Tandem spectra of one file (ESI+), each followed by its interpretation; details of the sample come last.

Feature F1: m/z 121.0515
ABUNDANT, over 33%: [40.0176 [C2H2N+ (loss of C3H3N3)],67.0290 [C3H3N2+ (loss of C2H2N2)]]
LESS ABUNDANT, 8 to 33%: [52.0178 [C3H2N+ (loss of C2H3N3)],94.0397 [C4H4N3+ (loss of HCN)]]
LOW ABUNDANCE, up to 8%: [43.0290,77.0141]
Result: Purine, C5H4N4, [M+H]+, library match (level 2). SMILES c1ncc2nc[nH]c2n1. RT 9.7 min.

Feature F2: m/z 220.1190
ABUNDANT, over 33%: [90.0549 [C3H8NO2+],202.1071 [C9H16NO4+ (loss of H2O)],220.1179 [C9H18NO5+ (precursor)]]
LESS ABUNDANT, 8 to 33%: [116.0344 [C4H6NO3+ (*C(=O)NCCC(=O)O)],184.0965 [C9H14NO3+ (loss of 2 H2O)]]
LOW ABUNDANCE, up to 8%: [72.0440 [C3H6NO+],95.0485 [C6H7O+],98.0238 [C4H4NO2+],100.0390 [C4H6NO2+],103.0751 [C5H11O2+ (*C(O)C(C)(C)CO)],113.0596 [C6H9O2+],124.0750 [C7H10NO+ (loss of C2H8O4)],142.0848,166.0856 [C9H12NO2+ (loss of 3 H2O)],174.1128 [C8H16NO3+ (loss of CH2O2)]]
Result: pantothenic acid, C9H17NO5, [M+H]+, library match (level 2). SMILES OC(=O)CCNC(=O)C(O)C(C)(C)CO. RT 9.4 min.

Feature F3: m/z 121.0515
ABUNDANT, over 33%: [40.0175 [C2H2N+ (loss of C3H3N3)],67.0287 [C3H3N2+ (loss of C2H2N2)]]
LESS ABUNDANT, 8 to 33%: [52.0177 [C3H2N+ (loss of C2H3N3)],94.0397 [C4H4N3+ (loss of HCN)]]
LOW ABUNDANCE, up to 8%: [43.0284,77.0130,121.0509 [C5H5N4+ (precursor)]]
Result: Neutral formula C5H4N4 ([M+H]+); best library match Purine, SMILES c12ncncc1nc[nH]2. RT 9.2 min.

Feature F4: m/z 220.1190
ABUNDANT, over 33%: [90.0550 [C3H8NO2+],98.0234 [C4H4NO2+],124.0753 [C7H10NO+ (loss of C2H8O4)]]
LESS ABUNDANT, 8 to 33%: [43.0176 [C2H3O+],57.0697 [C4H9+],59.0487 [C3H7O+],69.0698 [C5H9+],70.0284 [C3H4NO+],72.0440 [C3H6NO+],85.0652 [C5H9O+],95.0488 [C6H7O+],113.0596 [C6H9O2+],116.0338 [C4H6NO3+ (*C(=O)NCCC(=O)O)],202.1080 [C9H16NO4+ (loss of H2O)]]
LOW ABUNDANCE, up to 8%: [45.0332 [C2H5O+],67.0547 [C5H7+],73.0283 [C3H5O2+],74.0227 [C2H4NO2+],83.0493 [C5H7O+],84.0797,86.0971 [C5H12N+],103.0751 [C5H11O2+ (*C(O)C(C)(C)CO)],112.0767,128.0690,142.0850,156.1023 [C8H14NO2+ (loss of CH2O2 + H2O)],166.0873,184.0957 [C9H14NO3+ (loss of 2 H2O)]]
Result: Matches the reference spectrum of pantothenic acid. Formula C9H17NO5, ion [M+H]+, structure CC(C)(CO)C(O)C(=O)NCCC(=O)O. RT 9.5 min.

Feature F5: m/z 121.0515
ABUNDANT, over 33%: [40.0177 [C2H2N+ (loss of C3H3N3)],67.0290 [C3H3N2+ (loss of C2H2N2)]]
LESS ABUNDANT, 8 to 33%: [52.0179 [C3H2N+ (loss of C2H3N3)],94.0398 [C4H4N3+ (loss of HCN)]]
LOW ABUNDANCE, up to 8%: [43.0287,77.0128,121.0513 [C5H5N4+ (precursor)]]
Result: Putatively Purine (C5H4N4, [M+H]+): c1ncc2nc[nH]c2n1. RT 9.2 min.

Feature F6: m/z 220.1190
ABUNDANT, over 33%: [41.0381 [C3H5+],42.0332 [C2H4N+],43.0176 [C2H3O+],56.0131 [C2H2NO+],67.0538 [C5H7+],70.0285 [C3H4NO+]]
LESS ABUNDANT, 8 to 33%: [44.0493,45.0333 [C2H5O+],55.0177 [C3H3O+],55.0545 [C4H7+],57.0700 [C4H9+],59.0491 [C3H7O+],65.0383 [C5H5+],69.0694,71.0492,72.0430,74.0239,90.0554,95.0489 [C6H7O+],96.0793]
LOW ABUNDANCE, up to 8%: [53.0392,56.0490,58.0656,68.0620,69.0329,70.0664,75.0051,77.0388,79.0539 [C6H7+],81.0333,84.0783,85.0630,94.0644,98.0216,124.0750 [C7H10NO+ (loss of C2H8O4)],132.0428]
Result: pantothenic acid, C9H17NO5, [M+H]+, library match (level 2). SMILES CC(C)(CO)C(O)C(=O)NCCC(=O)O. RT 9.5 min.

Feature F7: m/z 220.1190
ABUNDANT, over 33%: [90.0548 [C3H8NO2+],184.0968 [C9H14NO3+ (loss of 2 H2O)],202.1072 [C9H16NO4+ (loss of H2O)],220.1183 [C9H18NO5+ (precursor)]]
LESS ABUNDANT, 8 to 33%: [72.0444 [C3H6NO+],116.0340 [C4H6NO3+ (*C(=O)NCCC(=O)O)]]
LOW ABUNDANCE, up to 8%: [69.0693 [C5H9+],85.0649 [C5H9O+],98.0231 [C4H4NO2+],103.0749 [C5H11O2+ (*C(O)C(C)(C)CO)],124.0741,156.1019 [C8H14NO2+ (loss of CH2O2 + H2O)],160.0966 [C7H14NO3+ (*CNC(=O)C(O)C(C)(C)CO)],174.1126 [C8H16NO3+ (loss of CH2O2)]]
Result: C9H17NO5, seen as [M+H]+. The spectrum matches pantothenic acid, N(CCC(=O)O)C(=O)C(O)C(C)(C)CO (MSI level 2). RT 9.4 min.

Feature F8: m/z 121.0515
ABUNDANT, over 33%: [94.0398 [C4H4N3+ (loss of HCN)],121.0508 [C5H5N4+ (precursor)]]
LESS ABUNDANT, 8 to 33%: [67.0289 [C3H3N2+ (loss of C2H2N2)]]
LOW ABUNDANCE, up to 8%: [52.0174 [C3H2N+ (loss of C2H3N3)]]
Result: C5H4N4, seen as [M+H]+. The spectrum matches Purine, c1ncc2nc[nH]c2n1 (MSI level 2). RT 9.7 min.

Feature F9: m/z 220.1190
ABUNDANT, over 33%: [41.0381 [C3H5+],43.0174 [C2H3O+],56.0125 [C2H2NO+],67.0537 [C5H7+],70.0284 [C3H4NO+]]
LESS ABUNDANT, 8 to 33%: [42.0340 [C2H4N+],45.0335 [C2H5O+],55.0529,57.0695 [C4H9+],59.0490 [C3H7O+],65.0364,69.0688,72.0443 [C3H6NO+],79.0545 [C6H7+],83.0477,95.0486 [C6H7O+],96.0802 [C6H10N+],98.0234 [C4H4NO2+],124.0769]
LOW ABUNDANCE, up to 8%: [43.0529,44.0490,55.0178 [C3H3O+],61.0284,73.0268,74.0225,77.0368,81.0685,86.0050,91.0553,110.0981,113.0587,115.0535,119.0656,146.0584,157.0625,159.0908]
Result: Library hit: pantothenic acid; C9H17NO5; [M+H]+; CC(C)(CO)C(O)C(=O)NCCC(=O)O. RT 9.4 min.

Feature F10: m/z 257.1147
ABUNDANT, over 33%: [152.0703 [C8H10NO2+],154.0862 [C8H12NO2+],180.0656 [C9H10NO3+ (loss of C2H7NO2)],194.0816 [C10H12NO3+ (loss of CH5NO2)],204.0649 [C11H10NO3+ (loss of 2 H2O + NH3)],222.0761 [C11H12NO4+ (loss of H2O + NH3)]]
LESS ABUNDANT, 8 to 33%: [84.0787,108.0441 [C6H6NO+],161.0701 [C9H9N2O+ (loss of C2H8O4)],161.1076 [C10H13N2+ (loss of CH4O5)],167.0813 [C8H11N2O2+ (loss of C3H6O3)],168.0658 [C8H10NO3+ (loss of C3H7NO2)],176.0691,179.0813 [C9H11N2O2+ (loss of C2H6O3)],194.1183]
LOW ABUNDANCE, up to 8%: [43.0166,58.0639,82.0657 [C5H8N+],98.0594 [C5H8NO+],114.0663,124.0767,124.1126 [C8H14N+],125.0714 [C6H9N2O+],142.0491 [C6H8NO3+],143.0578,166.0479,166.0864 [C9H12NO2+ (loss of C2H5NO3)],191.0449 [C9H7N2O3+ (loss of C2H10O2)],193.0968 [C10H13N2O2+ (loss of CH2O2 + H2O)],193.1319,194.1342,197.0915 [C9H13N2O3+ (loss of C2H4O2)],208.0686,212.0955,212.1447,225.1188]
Result: The ion is C11H17N2O5+. RT 9.5 min.

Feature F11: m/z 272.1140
ABUNDANT, over 33%: [106.0654 [C7H8N+],120.0443 [C7H6NO+],122.0601 [C7H8NO+],134.0594 [C8H8NO+]]
LESS ABUNDANT, 8 to 33%: [43.0178 [C2H3O+],61.0285 [C2H5O2+],65.0379 [C5H5+],70.0652 [C4H8N+],77.0388 [C6H5+],79.0541 [C6H7+],80.0497 [C5H6N+],93.0326 [C6H5O+],94.0646 [C6H8N+],95.0498 [C6H7O+],107.0485 [C7H7O+],109.0512 [C6H7NO+•],116.0496 [C8H6N+],136.0760 [C8H10NO+],146.0609,162.0559,164.0709 [C9H10NO2+]]
LOW ABUNDANCE, up to 8%: [44.0491 [C2H6N+],53.0385 [C4H5+],55.0179 [C3H3O+],57.0326 [C3H5O+],69.0335 [C4H5O+],71.0480,73.0280 [C3H5O2+],85.0278 [C4H5O2+],91.0536 [C7H7+],92.0529,108.0425,110.0588,117.0565,118.0638,133.0528]
Result: C12H18NO6+; most likely C12H17NO6 as [M+H]+. No structure assigned. RT 9.3 min.

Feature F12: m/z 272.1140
ABUNDANT, over 33%: [122.0603 [C7H8NO+],134.0602 [C8H8NO+]]
LESS ABUNDANT, 8 to 33%: [61.0275 [C2H5O2+],103.0385 [C4H7O3+],110.0598 [C6H8NO+],146.0600 [C9H8NO+],164.0705 [C9H10NO2+],176.0715,236.0909 [C12H14NO4+ (loss of 2 H2O)],254.1015 [C12H16NO5+ (loss of H2O)]]
LOW ABUNDANCE, up to 8%: [45.0342 [C2H5O+],70.0649 [C4H8N+],85.0280,106.0650 [C7H8N+],108.0442,114.0653,120.0440 [C7H6NO+],148.0384 [C8H6NO2+],148.0745,150.0546,162.0554 [C9H8NO2+],172.0736,175.0607,188.0719,190.0848,192.0683,208.0946,218.0803,254.2823]
Result: C12H18NO6+; most likely C12H17NO6 as [M+H]+. No structure assigned. RT 9.3 min.
Candidates for C12H17NO6 [M+H]+, with the chance of each: OCC1OC(O)C(Nc2ccc(O)cc2)C(O)C1O (in silico) (13%); 2-(4-hydroxyanilino)-6-(hydroxymethyl)oxane-3,4,5-triol, OCC1OC(Nc2ccc(O)cc2)C(O)C(O)C1O (3%); not listed (84%)

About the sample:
Sample origin: Mus musculus
Acquired on: Agilent 6545 series quadrupole
Strain: C57BL/6
Mouse group: C
Time: day 5
Material: feces
Dataset: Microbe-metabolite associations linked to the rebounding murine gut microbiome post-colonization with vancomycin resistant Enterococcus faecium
